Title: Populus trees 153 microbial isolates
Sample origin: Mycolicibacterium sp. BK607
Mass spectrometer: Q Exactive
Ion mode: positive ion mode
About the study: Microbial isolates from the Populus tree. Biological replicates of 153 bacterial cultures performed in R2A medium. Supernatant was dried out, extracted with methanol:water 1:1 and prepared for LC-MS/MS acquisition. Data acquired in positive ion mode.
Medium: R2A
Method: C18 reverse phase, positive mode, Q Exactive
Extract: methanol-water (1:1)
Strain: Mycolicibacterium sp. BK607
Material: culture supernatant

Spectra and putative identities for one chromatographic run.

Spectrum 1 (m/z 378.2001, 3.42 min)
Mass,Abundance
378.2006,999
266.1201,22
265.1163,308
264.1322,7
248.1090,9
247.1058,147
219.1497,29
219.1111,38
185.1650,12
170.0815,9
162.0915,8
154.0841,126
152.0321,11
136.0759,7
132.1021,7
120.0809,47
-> C17H29N3NaO5+; most likely C17H29N3O5 as [M+Na]+. No structure assigned.
Ranked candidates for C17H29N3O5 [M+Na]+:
  0.05 CC(C)CC(NC(=O)C(CC(C)C)NC(=O)C1CCC(=O)N1)C(=O)O (in silico)
  0.04 CCC(C)C(NC(=O)C1CCC(=O)N1)C(=O)NC(CC(C)C)C(=O)O (in silico)
  0.03 CCC(C)C(NC(=O)C(NC(=O)C1CCC(=O)N1)C(C)CC)C(=O)O (in silico)
  0.03 CCC(C)C(NC(=O)C(CC(C)C)NC(=O)C1CCC(=O)N1)C(=O)O (in silico)
  0.85 not listed

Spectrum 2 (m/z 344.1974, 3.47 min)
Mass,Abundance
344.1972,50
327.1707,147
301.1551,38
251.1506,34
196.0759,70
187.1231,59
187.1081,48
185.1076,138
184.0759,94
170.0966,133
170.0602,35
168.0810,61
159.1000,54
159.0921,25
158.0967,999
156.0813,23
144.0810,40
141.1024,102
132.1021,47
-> C19H26N3O3+; most likely C19H25N3O3 as [M+H]+. No structure assigned. Likely class: Carboxylic acids and derivatives.
Ranked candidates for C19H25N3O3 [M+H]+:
  0.11 CCC(C)C(NC(=O)C1Cc2c([nH]c3ccccc23)C(C)N1)C(=O)O (in silico)
  0.03 CC(C)CC(NC(=O)C1Cc2c([nH]c3ccccc23)C(C)N1)C(=O)O (in silico)
  0.86 not listed

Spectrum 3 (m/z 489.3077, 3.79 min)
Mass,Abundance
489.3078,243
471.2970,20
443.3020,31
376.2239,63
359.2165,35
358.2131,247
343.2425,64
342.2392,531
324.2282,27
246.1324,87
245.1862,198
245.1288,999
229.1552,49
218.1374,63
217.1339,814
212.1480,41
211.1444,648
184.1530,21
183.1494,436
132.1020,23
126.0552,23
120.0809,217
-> C26H41N4O5+; most likely C26H40N4O5 as [M+H]+. No structure assigned. Likely class: Polypeptides.

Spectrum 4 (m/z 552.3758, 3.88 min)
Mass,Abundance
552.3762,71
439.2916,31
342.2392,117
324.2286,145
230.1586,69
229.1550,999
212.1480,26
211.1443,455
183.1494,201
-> C28H50N5O6+; most likely C28H49N5O6 as [M+H]+. No structure assigned. Likely class: Carboxylic acids and derivatives.
Ranked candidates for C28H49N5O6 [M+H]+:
  0.33 CC(C)CC(N)C(=O)N1CCCC1C(=O)NC(CC(C)C)C(=O)N1CCCC1C(=O)NC(CC(C)C)C(=O)O
  0.10 CCC(C)C(N)C(=O)N1CCCC1C(=O)NC(C(=O)N1CCCC1C(=O)NC(C(=O)O)C(C)CC)C(C)CC (in silico)
  0.57 not listed

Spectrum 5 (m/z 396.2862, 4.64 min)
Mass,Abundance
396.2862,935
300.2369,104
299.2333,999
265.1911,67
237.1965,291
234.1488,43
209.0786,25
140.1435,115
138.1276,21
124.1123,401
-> C21H38N3O4+; most likely C21H37N3O4 as [M+H]+. No structure assigned. Likely class: Carboxylic acids and derivatives.

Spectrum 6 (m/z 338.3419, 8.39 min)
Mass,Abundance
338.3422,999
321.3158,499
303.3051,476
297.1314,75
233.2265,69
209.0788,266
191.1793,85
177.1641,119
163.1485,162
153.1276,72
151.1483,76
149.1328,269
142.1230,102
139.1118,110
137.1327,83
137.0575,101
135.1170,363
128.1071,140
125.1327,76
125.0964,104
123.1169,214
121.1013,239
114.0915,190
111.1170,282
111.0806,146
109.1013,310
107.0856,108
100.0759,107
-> Tentative: FA 22:1 amide (C22H43NO, [M+H]+). (fatty acid amide)

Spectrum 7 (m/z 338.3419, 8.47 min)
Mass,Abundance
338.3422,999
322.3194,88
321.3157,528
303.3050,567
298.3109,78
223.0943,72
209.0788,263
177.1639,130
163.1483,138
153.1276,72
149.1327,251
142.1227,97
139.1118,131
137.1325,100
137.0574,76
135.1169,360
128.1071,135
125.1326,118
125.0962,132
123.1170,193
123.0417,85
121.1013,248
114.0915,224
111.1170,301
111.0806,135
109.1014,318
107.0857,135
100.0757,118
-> Level 3: C22H43NO | [M+H]+ | FA 22:1 amide or isomer. Double-bond position and branching are not determined. Class: fatty acid amide.

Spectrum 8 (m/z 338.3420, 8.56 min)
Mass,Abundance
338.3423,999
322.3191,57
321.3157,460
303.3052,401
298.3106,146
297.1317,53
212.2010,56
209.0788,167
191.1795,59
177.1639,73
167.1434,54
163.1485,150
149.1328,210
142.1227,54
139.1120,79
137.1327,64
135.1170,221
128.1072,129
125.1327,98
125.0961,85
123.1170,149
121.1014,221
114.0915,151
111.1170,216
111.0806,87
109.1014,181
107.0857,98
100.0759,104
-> Level 3: C22H43NO | [M+H]+ | FA 22:1 amide or isomer. Compound class: fatty acid amide.
